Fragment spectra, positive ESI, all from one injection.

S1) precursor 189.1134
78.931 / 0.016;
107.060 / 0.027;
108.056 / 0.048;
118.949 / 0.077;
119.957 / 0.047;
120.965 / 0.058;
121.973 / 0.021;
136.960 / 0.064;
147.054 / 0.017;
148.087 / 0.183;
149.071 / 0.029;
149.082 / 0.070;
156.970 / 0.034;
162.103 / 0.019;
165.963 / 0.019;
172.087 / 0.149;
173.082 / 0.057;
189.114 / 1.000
Composition C10H13N4+; not identified further. May be an in-source fragment. Confidence 0.99. tR 11.8 min.
Fragment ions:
- 189.114 = C10H13N4+ (precursor)
- 173.082 = C9H9N4+ (loss of CH4)
- 172.087 = C10H10N3+ (loss of NH3)
- 162.103 = C9H12N3+ (loss of HCN)
- 149.082 = C7H9N4+ (loss of C3H4)
- 148.087 = C8H10N3+ (loss of C2H3N)
- 108.056 = C5H6N3+ (loss of C5H7N)
- 107.060 = C6H7N2+ (loss of C4H6N2)

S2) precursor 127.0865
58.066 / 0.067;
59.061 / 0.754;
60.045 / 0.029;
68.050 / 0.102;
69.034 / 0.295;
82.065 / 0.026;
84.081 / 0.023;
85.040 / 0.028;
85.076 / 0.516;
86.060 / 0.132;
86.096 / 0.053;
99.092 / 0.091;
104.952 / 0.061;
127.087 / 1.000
Ion C6H11N2O+, likely [M+H]+ of C6H10N2O; structure open. Confidence 0.92. tR 11.4 min.
Fragment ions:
- 127.087 = C6H11N2O+ (precursor)
- 99.092 = C5H11N2+ (loss of CO)
- 86.060 = C4H8NO+ (loss of C2H3N)
- 85.076 = C4H9N2+ (loss of C2H2O)
- 69.034 = C4H5O+ (loss of C2H6N2)
- 68.050 = C4H6N+ (loss of C2H5NO)
- 59.061 = C2H7N2+ (loss of C4H4O)
- 58.066 = C3H8N+ (loss of C3H3NO)
Ranked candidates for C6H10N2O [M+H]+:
- 2,4-dimethyl-4,5-dihydro-1H-pyrimidin-6-one, CC1=NC(C)CC(=O)N1 45%
- 2-methyl-1,4,5,6-tetrahydro-1,3-diazepin-7-one, CC1=NCCCC(=O)N1 6%
- other 49%

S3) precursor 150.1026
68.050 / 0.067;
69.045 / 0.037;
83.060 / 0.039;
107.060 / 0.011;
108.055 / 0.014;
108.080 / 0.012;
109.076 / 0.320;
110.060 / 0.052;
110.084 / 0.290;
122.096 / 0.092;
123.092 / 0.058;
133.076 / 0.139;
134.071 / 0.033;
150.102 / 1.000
Composition C8H12N3+; not identified further. Confidence 1.00. tR 11.7 min.
Fragment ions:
- 150.102 = C8H12N3+ (precursor)
- 134.071 = C7H8N3+ (loss of CH4)
- 133.076 = C8H9N2+ (loss of NH3)
- 123.092 = C7H11N2+ (loss of HCN)
- 109.076 = C6H9N2+ (loss of C2H3N)
- 108.055 = C5H6N3+ (loss of C3H6)
- 83.060 = C4H7N2+ (loss of C4H5N)
- 69.045 = C3H5N2+ (loss of C5H7N)
- 68.050 = C4H6N+ (loss of C4H6N2)

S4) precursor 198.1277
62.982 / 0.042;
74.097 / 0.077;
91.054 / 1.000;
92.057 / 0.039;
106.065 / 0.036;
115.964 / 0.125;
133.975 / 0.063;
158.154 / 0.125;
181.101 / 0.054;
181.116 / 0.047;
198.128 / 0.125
Composition C14H16N+; not identified further. Class: Benzene and substituted derivatives. Confidence 1.00. tR 11.4 min.
Fragment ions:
- 198.128 = C14H16N+ (precursor)
- 181.101 = C14H13+ (loss of NH3)
- 91.054 = C7H7+

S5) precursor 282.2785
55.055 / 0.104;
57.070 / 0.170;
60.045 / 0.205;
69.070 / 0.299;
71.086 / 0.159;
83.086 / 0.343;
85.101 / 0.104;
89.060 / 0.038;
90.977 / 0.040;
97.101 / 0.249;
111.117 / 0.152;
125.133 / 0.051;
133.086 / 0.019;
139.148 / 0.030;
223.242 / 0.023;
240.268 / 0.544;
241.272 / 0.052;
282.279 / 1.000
Composition C18H36NO+; not identified further. Confidence 1.00. tR 11.8 min.
Fragment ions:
- 282.279 = C18H36NO+ (precursor)
- 240.268 = C16H34N+ (loss of C2H2O)
- 223.242 = C16H31+ (loss of C2H5NO)
- 139.148 = C10H19+
- 125.133 = C9H17+
- 111.117 = C8H15+
- 97.101 = C7H13+
- 85.101 = C6H13+
- 83.086 = C6H11+
- 71.086 = C5H11+
- 69.070 = C5H9+
- 60.045 = C2H6NO+
- 57.070 = C4H9+
- 55.055 = C4H7+
Ranked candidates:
- N-[(E)-hexadec-2-enyl]acetamide, CCCCCCCCCCCCCC=CCNC(C)=O as [M+H]+ 44%
- N-[(2S,3R)-3-hydroxyhexadecan-2-yl]acetamide, CCCCCCCCCCCCCC(O)C(C)NC(C)=O as [M+H-H2O]+ 8%
- other 48%

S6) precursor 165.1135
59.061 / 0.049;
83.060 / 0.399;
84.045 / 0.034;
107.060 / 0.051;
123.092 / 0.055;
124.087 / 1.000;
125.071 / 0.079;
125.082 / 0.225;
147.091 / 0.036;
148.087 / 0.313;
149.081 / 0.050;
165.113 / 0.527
Composition C8H13N4+; not identified further. Confidence 1.00. tR 11.6 min.
Fragment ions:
- 165.113 = C8H13N4+ (precursor)
- 149.081 = C7H9N4+ (loss of CH4)
- 148.087 = C8H10N3+ (loss of NH3)
- 125.082 = C5H9N4+ (loss of C3H4)
- 124.087 = C6H10N3+ (loss of C2H3N)
- 123.092 = C7H11N2+ (loss of CH2N2)
- 107.060 = C6H7N2+ (loss of C2H6N2)
- 83.060 = C4H7N2+ (loss of C4H6N2)
- 59.061 = C2H7N2+

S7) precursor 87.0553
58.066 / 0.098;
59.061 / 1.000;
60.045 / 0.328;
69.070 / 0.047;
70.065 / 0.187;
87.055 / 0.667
Ion C3H7N2O+, likely [M+H]+ of C3H6N2O; structure open. Confidence 0.94. tR 11.8 min.
Fragment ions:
- 87.055 = C3H7N2O+ (precursor)
- 60.045 = C2H6NO+ (loss of HCN)
- 59.061 = C2H7N2+ (loss of CO)
Ranked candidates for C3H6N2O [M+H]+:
- N-methanimidoyl-N-methylformamide, CN(C=N)C=O 19%
- 3-aminoazetidin-2-one, NC1CNC1=O 7%
- N-(methyliminomethyl)formamide, CN=CNC=O 5%
- other 69%

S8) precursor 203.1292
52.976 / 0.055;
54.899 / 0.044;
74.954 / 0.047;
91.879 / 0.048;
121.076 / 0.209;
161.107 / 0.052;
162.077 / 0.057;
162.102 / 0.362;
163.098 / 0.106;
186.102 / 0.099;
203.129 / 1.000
Composition C11H15N4+; not identified further. Confidence 1.00. tR 11.4 min.
Fragment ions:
- 203.129 = C11H15N4+ (precursor)
- 186.102 = C11H12N3+ (loss of NH3)
- 163.098 = C8H11N4+ (loss of C3H4)
- 162.102 = C9H12N3+ (loss of C2H3N)
- 161.107 = C10H13N2+ (loss of CH2N2)
- 121.076 = C7H9N2+ (loss of C4H6N2)

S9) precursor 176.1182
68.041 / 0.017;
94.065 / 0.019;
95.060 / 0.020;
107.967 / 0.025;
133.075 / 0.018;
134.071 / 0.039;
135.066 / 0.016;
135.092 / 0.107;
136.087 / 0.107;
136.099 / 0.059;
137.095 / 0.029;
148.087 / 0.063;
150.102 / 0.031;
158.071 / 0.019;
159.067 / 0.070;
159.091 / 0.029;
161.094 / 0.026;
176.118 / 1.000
Composition C10H14N3+; not identified further. Confidence 0.99. tR 11.7 min.
Fragment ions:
- 176.118 = C10H14N3+ (precursor)
- 159.091 = C10H11N2+ (loss of NH3)
- 150.102 = C8H12N3+ (loss of C2H2)
- 148.087 = C8H10N3+ (loss of C2H4)
- 136.087 = C7H10N3+ (loss of C3H4)
- 135.092 = C8H11N2+ (loss of C2H3N)
- 134.071 = C7H8N3+ (loss of C3H6)
- 133.075 = C8H9N2+ (loss of C2H5N)
- 95.060 = C5H7N2+ (loss of C5H7N)
- 94.065 = C6H8N+ (loss of C4H6N2)

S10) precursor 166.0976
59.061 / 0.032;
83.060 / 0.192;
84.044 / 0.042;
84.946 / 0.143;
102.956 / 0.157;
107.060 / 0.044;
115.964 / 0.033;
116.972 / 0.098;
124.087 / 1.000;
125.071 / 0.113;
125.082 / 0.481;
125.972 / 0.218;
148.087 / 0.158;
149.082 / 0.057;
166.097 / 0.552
Ion C8H12N3O+, likely [M+H]+ of C8H11N3O; structure open. Confidence 0.90. tR 11.5 min.
Fragment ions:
- 166.097 = C8H12N3O+ (precursor)
- 148.087 = C8H10N3+ (loss of H2O)
- 125.071 = C6H9N2O+ (loss of C2H3N)
- 124.087 = C6H10N3+ (loss of C2H2O)
- 107.060 = C6H7N2+ (loss of C2H5NO)
- 84.044 = C4H6NO+ (loss of C4H6N2)
- 83.060 = C4H7N2+ (loss of C4H5NO)
Ranked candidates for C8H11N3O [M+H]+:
- N-(4,6-dimethylpyrimidin-2-yl)acetamide, CC(=O)Nc1nc(C)cc(C)n1 8%
- N-(2,6-dimethylpyrimidin-4-yl)acetamide, CC(=O)Nc1cc(C)nc(C)n1 (in silico) 4%
- 1-(4,6-dimethyl-1,3,5-triazin-2-yl)propan-2-one, CC(=O)Cc1nc(C)nc(C)n1 4%
- other 84%

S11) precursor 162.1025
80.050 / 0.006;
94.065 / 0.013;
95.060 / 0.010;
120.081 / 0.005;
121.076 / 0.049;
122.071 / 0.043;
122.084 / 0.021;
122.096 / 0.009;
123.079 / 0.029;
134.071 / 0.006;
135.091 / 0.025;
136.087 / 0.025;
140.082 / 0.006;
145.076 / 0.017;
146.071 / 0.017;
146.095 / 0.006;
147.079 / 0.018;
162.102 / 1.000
Composition C9H12N3+; not identified further. Confidence 1.00. tR 11.8 min.
Fragment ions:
- 162.102 = C9H12N3+ (precursor)
- 146.071 = C8H8N3+ (loss of CH4)
- 145.076 = C9H9N2+ (loss of NH3)
- 136.087 = C7H10N3+ (loss of C2H2)
- 135.091 = C8H11N2+ (loss of HCN)
- 134.071 = C7H8N3+ (loss of C2H4)
- 122.096 = C8H12N+ (loss of CN2)
- 122.071 = C6H8N3+ (loss of C3H4)
- 121.076 = C7H9N2+ (loss of C2H3N)
- 120.081 = C8H10N+ (loss of CH2N2)
- 95.060 = C5H7N2+ (loss of C4H5N)
- 94.065 = C6H8N+ (loss of C3H4N2)
- 80.050 = C5H6N+ (loss of C4H6N2)

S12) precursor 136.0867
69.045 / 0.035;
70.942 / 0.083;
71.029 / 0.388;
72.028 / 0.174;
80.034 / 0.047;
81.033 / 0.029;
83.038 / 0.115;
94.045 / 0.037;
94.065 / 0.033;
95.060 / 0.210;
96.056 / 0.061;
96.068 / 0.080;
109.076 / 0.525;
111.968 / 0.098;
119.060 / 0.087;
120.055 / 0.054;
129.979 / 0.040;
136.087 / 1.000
Composition C7H10N3+; not identified further. Confidence 1.00. tR 11.9 min.
Fragment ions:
- 136.087 = C7H10N3+ (precursor)
- 120.055 = C6H6N3+ (loss of CH4)
- 119.060 = C7H7N2+ (loss of NH3)
- 109.076 = C6H9N2+ (loss of HCN)
- 96.056 = C4H6N3+ (loss of C3H4)
- 95.060 = C5H7N2+ (loss of C2H3N)
- 94.065 = C6H8N+ (loss of CH2N2)
- 69.045 = C3H5N2+ (loss of C4H5N)

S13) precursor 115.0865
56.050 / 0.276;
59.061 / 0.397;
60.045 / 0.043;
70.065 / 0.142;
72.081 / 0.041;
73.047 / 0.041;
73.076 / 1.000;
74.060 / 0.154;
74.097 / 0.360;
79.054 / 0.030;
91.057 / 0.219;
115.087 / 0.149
Ion C5H11N2O+, likely [M+H]+ of C5H10N2O; structure open. Confidence 0.96. tR 11.5 min.
Fragment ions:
- 115.087 = C5H11N2O+ (precursor)
- 74.060 = C3H8NO+ (loss of C2H3N)
- 73.076 = C3H9N2+ (loss of C2H2O)
- 72.081 = C4H10N+ (loss of HNCO)
- 70.065 = C4H8N+ (loss of CH3NO)
- 60.045 = C2H6NO+ (loss of C3H5N)
- 59.061 = C2H7N2+ (loss of C3H4O)
- 56.050 = C3H6N+ (loss of C2H5NO)
Ranked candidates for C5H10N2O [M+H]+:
- N-ethanimidoyl-N-methylacetamide, CC(=N)N(C)C(C)=O 7%
- N-(1-aminopropylidene)acetamide, CCC(N)=NC(C)=O 5%
- other 88%

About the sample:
Source given for the study: food fermentation metagenome
Acquired on: Q Exactive
Preparation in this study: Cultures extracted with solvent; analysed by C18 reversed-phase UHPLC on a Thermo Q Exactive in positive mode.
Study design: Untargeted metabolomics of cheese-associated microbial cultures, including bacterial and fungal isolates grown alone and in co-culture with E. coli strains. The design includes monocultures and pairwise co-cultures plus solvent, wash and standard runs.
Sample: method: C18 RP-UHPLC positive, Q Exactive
Data set: cheese cultures - Jan 2018
Keywords: cheese, bacteria, fungi, untargeted
